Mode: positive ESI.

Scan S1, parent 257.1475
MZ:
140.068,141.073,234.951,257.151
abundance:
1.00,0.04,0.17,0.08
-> Composition C10H22N2NaO4+; not identified further. Class: Carboxylic acids and derivatives. Retention 49 s.
Assigned peaks: 140.068 = C5H11NNaO2+; 257.151 = precursor

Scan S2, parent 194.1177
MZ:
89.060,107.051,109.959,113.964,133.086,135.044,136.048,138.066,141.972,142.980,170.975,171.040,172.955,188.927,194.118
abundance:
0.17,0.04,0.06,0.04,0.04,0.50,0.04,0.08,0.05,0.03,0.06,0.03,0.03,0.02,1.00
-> Composition C11H16NO2+; not identified further. Retention 52 s.
Assigned peaks: 135.044 = C8H7O2+ (loss of C3H9N); 194.118 = precursor

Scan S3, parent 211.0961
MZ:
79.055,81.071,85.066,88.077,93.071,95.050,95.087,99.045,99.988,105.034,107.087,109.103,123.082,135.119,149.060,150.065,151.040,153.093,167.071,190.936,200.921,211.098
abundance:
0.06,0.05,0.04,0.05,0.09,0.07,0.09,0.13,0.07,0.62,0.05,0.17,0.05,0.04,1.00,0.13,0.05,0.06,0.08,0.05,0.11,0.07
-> Likely formula C11H14O4 ([M+H]+, ion C11H15O4+). Class: Benzene and substituted derivatives. Retention 57 s.
Structure candidates for C11H14O4 [M+H]+, most likely first: 48% 2-(2-Hydroxyethoxy)ethyl benzoate, O=C(OCCOCCO)c1ccccc1; 52% none of these
Assigned peaks: 79.055 = C6H7+; 85.066 = C5H9O+; 93.071 = C7H9+; 95.050 = C6H7O+; 95.087 = C7H11+; 99.045 = C5H7O2+; 105.034 = C7H5O+; 107.087 = C8H11+; 123.082 = C8H11O+ (loss of C3H4O3); 149.060 = C9H9O2+ (loss of C2H6O2); 151.040 = C8H7O3+ (loss of C3H8O); 153.093 = C9H13O2+ (loss of C2H2O2); 167.071 = C9H11O3+ (loss of C2H4O); 211.098 = precursor

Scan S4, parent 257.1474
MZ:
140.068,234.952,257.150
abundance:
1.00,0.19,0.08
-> Composition C10H22N2NaO4+; not identified further. Class: Carboxylic acids and derivatives. Retention 71 s.
Assigned peaks: 140.068 = C5H11NNaO2+; 257.150 = precursor

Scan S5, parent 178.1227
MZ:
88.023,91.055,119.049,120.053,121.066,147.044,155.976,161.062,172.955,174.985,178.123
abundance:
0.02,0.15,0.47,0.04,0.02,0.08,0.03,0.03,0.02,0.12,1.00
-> Composition C11H16NO+; not identified further. Retention 86 s.
Assigned peaks: 91.055 = C7H7+ (loss of C4H9NO); 119.049 = C8H7O+ (loss of C3H9N); 121.066 = C8H9O+ (loss of C3H7N); 178.123 = precursor

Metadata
Listed for the study as a whole: Homo sapiens, environmental samples
Instrument: Orbitrap (Q-Exactive)
Study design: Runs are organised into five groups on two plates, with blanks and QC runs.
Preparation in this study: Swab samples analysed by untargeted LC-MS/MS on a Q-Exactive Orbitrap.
Run details: material: swab
